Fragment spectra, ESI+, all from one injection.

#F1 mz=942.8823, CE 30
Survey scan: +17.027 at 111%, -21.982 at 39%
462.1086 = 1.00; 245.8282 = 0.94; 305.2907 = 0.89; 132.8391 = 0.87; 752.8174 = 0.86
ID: No annotation. Observed at 1293 s.

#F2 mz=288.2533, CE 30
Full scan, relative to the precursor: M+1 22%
106.0860 = 1.00 "C4H12NO2+"; 88.0755 = 0.41 "C4H10NO+"; 227.2007 = 0.23 "C14H27O2+ (loss of C2H7NO)"; 288.2526 = 0.15 "C16H34NO3+ precursor"
ID: Lauryl diethanolamide, CCCCCCCCCCCC(=O)N(CCO)CCO or a close isomer (C16H33NO3, [M+H]+). Likely class: Fatty Acyls. Observed at 1294 s.
Possible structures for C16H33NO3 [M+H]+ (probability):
Lauryl diethanolamide, CCCCCCCCCCCC(=O)N(CCO)CCO 0.16
not listed 0.84

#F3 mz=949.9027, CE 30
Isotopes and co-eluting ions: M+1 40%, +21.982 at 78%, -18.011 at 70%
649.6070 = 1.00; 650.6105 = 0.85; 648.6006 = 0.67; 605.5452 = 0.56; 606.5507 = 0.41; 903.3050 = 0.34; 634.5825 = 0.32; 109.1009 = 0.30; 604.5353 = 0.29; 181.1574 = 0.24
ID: No annotation. Observed at 1294 s.

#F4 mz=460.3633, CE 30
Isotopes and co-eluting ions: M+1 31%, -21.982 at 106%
159.0647 = 1.00 "C7H11O4+"; 383.3148 = 0.59 "C23H43O4+ (loss of C2H7NO2)"; 119.0854 = 0.41 "C9H11+"; 88.1122 = 0.32; 310.9448 = 0.19; 52.9237 = 0.18; 226.8582 = 0.16; 60.0254 = 0.15
ID: Ion formula C25H50NO6+; adduct and structure open. Observed at 1294 s.

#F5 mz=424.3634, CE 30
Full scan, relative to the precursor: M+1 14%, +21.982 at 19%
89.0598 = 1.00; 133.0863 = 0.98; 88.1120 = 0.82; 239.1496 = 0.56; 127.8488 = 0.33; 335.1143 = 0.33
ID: Ion formula C22H50NO6+; adduct and structure open. Observed at 1294 s.

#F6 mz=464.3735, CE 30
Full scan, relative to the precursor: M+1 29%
74.0963 = 1.00 "C4H12N+"; 88.1120 = 0.25 "C5H14N+"; 87.1228 = 0.07; 120.8355 = 0.07
ID: Ion formula C28H50NO4+; adduct and structure open. Observed at 1295 s.

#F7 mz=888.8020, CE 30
603.5347 = 1.00 "C39H71O4+"; 589.5182 = 0.76 "C38H69O4+"; 95.0853 = 0.28 "C7H11+"; 617.5492 = 0.25 "C40H73O4+"; 575.5031 = 0.21 "C37H67O4+"; 109.1012 = 0.18 "C8H13+"; 135.1174 = 0.15 "C10H15+"; 121.1012 = 0.15 "C9H13+"; 97.1012 = 0.12 "C7H13+"; 604.5394 = 0.10; 265.2532 = 0.09; 111.1167 = 0.06 "C8H15+"; 282.3155 = 0.06 "C19H40N+"; 93.0699 = 0.06 "C7H9+"; 268.3000 = 0.06 "C18H38N+"; 123.1169 = 0.05 "C9H15+"; 149.1319 = 0.05 "C11H17+"; 165.1661 = 0.04
ID: Likely formula C56H102O6 ([M+NH4]+, ion C56H106NO6+). Likely class: Glycerolipids. Observed at 1296 s.

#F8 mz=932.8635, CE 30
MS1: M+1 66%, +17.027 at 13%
619.5657 = 1.00 "C40H75O4+"; 647.5973 = 0.98 "C42H79O4+"; 603.5349 = 0.39 "C39H71O4+"; 575.5034 = 0.34 "C37H67O4+"; 631.5657 = 0.31 "C41H75O4+"; 109.1010 = 0.20 "C8H13+"; 135.1167 = 0.14 "C10H15+"; 123.1167 = 0.13 "C9H15+"; 121.1010 = 0.12 "C9H13+"; 648.6011 = 0.10; 111.1166 = 0.10 "C8H15+"; 620.5692 = 0.09; 149.1324 = 0.07 "C11H17+"; 137.1324 = 0.07 "C10H17+"; 633.5831 = 0.06; 279.2680 = 0.06 "C19H35O+"; 151.1481 = 0.06 "C11H19+"; 251.2368 = 0.05 "C17H31O+"
ID: Level 3: TG 56:2 | C59H110O6 | [M+NH4]+. Observed at 1297 s.

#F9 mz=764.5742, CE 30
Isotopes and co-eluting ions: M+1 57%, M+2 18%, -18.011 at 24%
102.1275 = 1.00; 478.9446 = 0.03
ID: Unknown. Observed at 1297 s.

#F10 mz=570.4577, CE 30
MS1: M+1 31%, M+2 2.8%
133.0857 = 1.00 "C6H13O3+"; 89.0595 = 0.87 "C4H9O2+"; 177.1120 = 0.29 "C8H17O4+"; 371.2270 = 0.22 "C16H35O9+"; 546.9117 = 0.08; 214.8278 = 0.07; 373.7091 = 0.06
ID: Likely formula C29H60O9 ([M+NH4]+, ion C29H64NO9+). Likely class: Organooxygen compounds. Observed at 1297 s.
Possible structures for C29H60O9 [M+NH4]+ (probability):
CCCCCCCCCCCC(C)OCCOCCOCCOCCOCCOCCOCCOCCO 0.26
CCCCCCCCCCCCCOCCOCCOCCOCCOCCOCCOCCOCCO 0.14
CCCCCCCCCCC(CC)OCCOCCOCCOCCOCCOCCOCCOCCO (in silico) 0.04
CCCCCCC(CCCCCC)OCCOCCOCCOCCOCCOCCOCCOCCO (in silico) 0.03
not listed 0.53

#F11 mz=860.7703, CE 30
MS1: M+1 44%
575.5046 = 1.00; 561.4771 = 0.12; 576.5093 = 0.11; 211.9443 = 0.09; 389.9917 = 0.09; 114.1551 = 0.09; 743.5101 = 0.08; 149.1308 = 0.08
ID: Lipid: TG 51:3 (C54H98O6, [M+NH4]+). Observed at 1298 s.

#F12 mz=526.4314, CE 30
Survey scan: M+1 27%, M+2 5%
133.0858 = 1.00; 89.0596 = 0.98; 177.1123 = 0.35; 327.2014 = 0.32 "C14H31O8+"; 283.1738 = 0.11 "C12H27O7+"; 88.1121 = 0.07; 155.9662 = 0.07; 184.0481 = 0.07; 295.1737 = 0.07
ID: Likely formula C27H56O8 ([M+NH4]+, ion C27H60NO8+). Observed at 1298 s.
Possible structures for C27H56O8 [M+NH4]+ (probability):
CCCCCCCCCCCCCOCCOCCOCCOCCOCCOCCOCCO 0.19
CCCCCCCCCCCC(C)OCCOCCOCCOCCOCCOCCOCCO (in silico) 0.10
not listed 0.71

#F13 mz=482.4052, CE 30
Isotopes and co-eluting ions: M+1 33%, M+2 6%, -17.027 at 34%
89.0594 = 1.00; 133.0856 = 0.85; 283.1746 = 0.42 "C12H27O7+"; 177.1124 = 0.26; 123.8523 = 0.08; 77.8761 = 0.07; 64.9010 = 0.07; 177.9968 = 0.07
ID: Likely formula C25H52O7 ([M+NH4]+, ion C25H56NO7+). Observed at 1299 s.
Possible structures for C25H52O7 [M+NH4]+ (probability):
CCCCCCCCCCCCCOCCOCCOCCOCCOCCOCCO 0.28
CCCCCCCCCCCC(C)OCCOCCOCCOCCOCCOCCO (in silico) 0.06
not listed 0.66

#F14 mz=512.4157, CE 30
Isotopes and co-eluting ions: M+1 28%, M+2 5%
133.0858 = 1.00 "C6H13O3+"; 89.0596 = 0.96 "C4H9O2+"; 177.1117 = 0.27 "C8H17O4+"; 327.2024 = 0.22; 88.1120 = 0.21; 256.2635 = 0.16 "C16H34NO+"; 85.9653 = 0.13; 241.1725 = 0.11; 353.8469 = 0.11; 150.0311 = 0.11; 250.1428 = 0.11
ID: Ion formula C26H58NO8+; adduct and structure open. Likely class: Organooxygen compounds. Observed at 1299 s.

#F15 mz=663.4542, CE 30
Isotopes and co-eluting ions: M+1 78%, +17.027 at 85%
495.2655 = 1.00 "C30H40O4P+"; 551.3275 = 0.60 "C34H48O4P+"; 439.2040 = 0.25; 607.3954 = 0.22; 496.2751 = 0.09; 383.1421 = 0.07; 663.4608 = 0.06; 256.8230 = 0.05
ID: [M+H]+ of Tris(2,4-di-tert-butylphenyl)phosphate (C42H63O4P); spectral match. CC(C)(C)c1ccc(OP(=O)(Oc2ccc(C(C)(C)C)cc2C(C)(C)C)Oc2ccc(C(C)(C)C)cc2C(C)(C)C)c(C(C)(C)C)c1. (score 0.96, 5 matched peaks). Observed at 1299 s.

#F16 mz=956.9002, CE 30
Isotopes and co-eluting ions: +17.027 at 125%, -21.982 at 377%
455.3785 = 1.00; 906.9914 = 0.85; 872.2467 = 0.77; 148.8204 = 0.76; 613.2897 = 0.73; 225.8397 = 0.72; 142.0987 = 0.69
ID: Unknown. Observed at 1299 s.

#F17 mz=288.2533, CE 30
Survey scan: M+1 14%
106.0861 = 1.00 "C4H12NO2+"; 88.0756 = 0.46 "C4H10NO+"; 227.2005 = 0.22 "C14H27O2+ (loss of C2H7NO)"; 288.2549 = 0.16 "C16H34NO3+ precursor"; 257.9718 = 0.06; 251.9897 = 0.06; 83.0685 = 0.05; 111.8509 = 0.05; 138.0298 = 0.05
ID: Lauryl diethanolamide, CCCCCCCCCCCC(=O)N(CCO)CCO or a close isomer (C16H33NO3, [M+H]+). Observed at 1300 s.
Possible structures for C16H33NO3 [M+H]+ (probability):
Lauryl diethanolamide, CCCCCCCCCCCC(=O)N(CCO)CCO 0.16
not listed 0.84

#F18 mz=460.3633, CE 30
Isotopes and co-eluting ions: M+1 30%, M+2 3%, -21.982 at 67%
159.0650 = 1.00 "C7H11O4+"; 383.3174 = 0.73; 119.0854 = 0.41 "C9H11+"; 88.1117 = 0.33; 96.9637 = 0.17; 123.1586 = 0.15; 132.0675 = 0.15
ID: Ion formula C25H50NO6+; adduct and structure open. Observed at 1300 s.

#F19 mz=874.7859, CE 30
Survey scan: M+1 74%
589.5198 = 1.00; 575.5042 = 0.51 "C37H67O4+"; 109.1010 = 0.24 "C8H13+"; 95.0859 = 0.22 "C7H11+"; 110.1040 = 0.19; 123.1169 = 0.18 "C9H15+"; 837.4472 = 0.17; 130.1071 = 0.15; 97.1013 = 0.13 "C7H13+"
ID: triacylglycerol; TG 52:3; C55H100O6; [M+NH4]+. Observed at 1300 s.

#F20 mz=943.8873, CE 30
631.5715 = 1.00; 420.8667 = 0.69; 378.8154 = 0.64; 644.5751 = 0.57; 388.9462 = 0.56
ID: Not annotated. Observed at 1300 s.

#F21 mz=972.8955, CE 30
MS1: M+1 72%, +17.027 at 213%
659.5971 = 1.00 "C43H79O4+"; 631.5668 = 0.38; 109.1009 = 0.16 "C8H13+"; 152.0510 = 0.15; 775.1030 = 0.14
ID: Lipid: TG 59:3 (C62H114O6, [M+NH4]+). Observed at 1303 s.

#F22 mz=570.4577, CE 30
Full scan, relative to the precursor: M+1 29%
89.0595 = 1.00 "C4H9O2+"; 133.0857 = 0.88 "C6H13O3+"; 177.1121 = 0.21 "C8H17O4+"; 371.2265 = 0.21 "C16H35O9+"; 283.1768 = 0.07
ID: Likely formula C29H60O9 ([M+NH4]+, ion C29H64NO9+). Observed at 1303 s.
Possible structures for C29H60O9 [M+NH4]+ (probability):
CCCCCCCCCCCC(C)OCCOCCOCCOCCOCCOCCOCCOCCO 0.26
CCCCCCCCCCCCCOCCOCCOCCOCCOCCOCCOCCOCCO 0.14
CCCCCCCCCCC(CC)OCCOCCOCCOCCOCCOCCOCCOCCO (in silico) 0.04
CCCCCCC(CCCCCC)OCCOCCOCCOCCOCCOCCOCCOCCO (in silico) 0.03
not listed 0.53

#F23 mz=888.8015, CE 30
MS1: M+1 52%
603.5352 = 1.00 "C39H71O4+"; 589.5198 = 0.46 "C38H69O4+"; 575.5040 = 0.46 "C37H67O4+"; 97.1011 = 0.26 "C7H13+"; 121.1017 = 0.22 "C9H13+"; 95.0854 = 0.22 "C7H11+"; 93.0697 = 0.19 "C7H9+"; 604.5443 = 0.17; 109.1018 = 0.17 "C8H13+"; 135.1165 = 0.17 "C10H15+"; 870.1725 = 0.12; 222.8900 = 0.11
ID: [M+NH4]+ of TG 53:3, C56H102O6 (rule-based lipid annotation). Observed at 1303 s.

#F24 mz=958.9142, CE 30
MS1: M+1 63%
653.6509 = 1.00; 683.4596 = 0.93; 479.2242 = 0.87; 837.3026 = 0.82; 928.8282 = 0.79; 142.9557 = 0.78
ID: No confident match or formula. Observed at 1304 s.

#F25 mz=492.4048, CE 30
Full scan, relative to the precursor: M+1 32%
102.1275 = 1.00 "C6H16N+"
ID: Tentative composition C30H54NO4+. Observed at 1304 s.

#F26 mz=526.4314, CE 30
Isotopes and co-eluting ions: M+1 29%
133.0857 = 1.00; 89.0596 = 0.81; 327.2021 = 0.30; 177.1125 = 0.24; 239.1478 = 0.07 "C10H23O6+"; 79.0297 = 0.06; 115.0047 = 0.06
ID: Likely formula C27H56O8 ([M+NH4]+, ion C27H60NO8+). Observed at 1304 s.
Possible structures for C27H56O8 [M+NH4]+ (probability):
CCCCCCCCCCCCCOCCOCCOCCOCCOCCOCCOCCO 0.19
CCCCCCCCCCCC(C)OCCOCCOCCOCCOCCOCCOCCO (in silico) 0.10
not listed 0.71

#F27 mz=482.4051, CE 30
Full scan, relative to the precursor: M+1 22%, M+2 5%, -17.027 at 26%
89.0594 = 1.00; 133.0860 = 0.94; 283.1758 = 0.39; 177.1129 = 0.24; 317.8042 = 0.10; 88.1121 = 0.09; 83.0488 = 0.09 "C5H7O+"
ID: Likely formula C25H52O7 ([M+NH4]+, ion C25H56NO7+). Observed at 1304 s.
Possible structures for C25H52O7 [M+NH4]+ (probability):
CCCCCCCCCCCCCOCCOCCOCCOCCOCCOCCO 0.28
CCCCCCCCCCCC(C)OCCOCCOCCOCCOCCOCCO (in silico) 0.06
not listed 0.66

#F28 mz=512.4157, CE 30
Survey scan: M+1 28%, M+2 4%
133.0858 = 1.00 "C6H13O3+"; 89.0595 = 0.82 "C4H9O2+"; 327.2014 = 0.29 "C14H31O8+"; 177.1115 = 0.15 "C8H17O4+"; 237.9985 = 0.09
ID: Likely formula C26H54O8 ([M+NH4]+, ion C26H58NO8+). Observed at 1305 s.
Possible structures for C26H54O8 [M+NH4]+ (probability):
Dodecylheptaglycol, CCCCCCCCCCCCOCCOCCOCCOCCOCCOCCOCCO 0.30
CCCCCCCCCCC(C)OCCOCCOCCOCCOCCOCCOCCO (in silico) 0.05
not listed 0.65

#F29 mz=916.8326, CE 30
617.5511 = 1.00 "C40H73O4+"; 603.5342 = 0.82 "C39H71O4+"; 631.5635 = 0.62 "C41H75O4+"; 97.1012 = 0.25 "C7H13+"; 109.1012 = 0.20 "C8H13+"; 265.2547 = 0.14; 121.1005 = 0.13 "C9H13+"; 352.2757 = 0.12 "C25H36O+•"; 228.0598 = 0.11; 354.9117 = 0.11; 327.3201 = 0.10; 618.5546 = 0.10
ID: Likely formula C58H106O6 ([M+NH4]+, ion C58H110NO6+). Likely class: Glycerolipids. Observed at 1305 s.

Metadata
Organism or sample type: Caenorhabditis elegans
Instrument: Thermo Orbitrap ID-X Tribrid
Material: whole worms (day 1 adults)
Genotype: osm-8(dr170) mutant
Medium: NGM plates with OP50, 51 mM NaCl
Time: day 1 adult
Method: positive mode lipidomics, C18
Sample: sample source: C.Elegans tissue
Project: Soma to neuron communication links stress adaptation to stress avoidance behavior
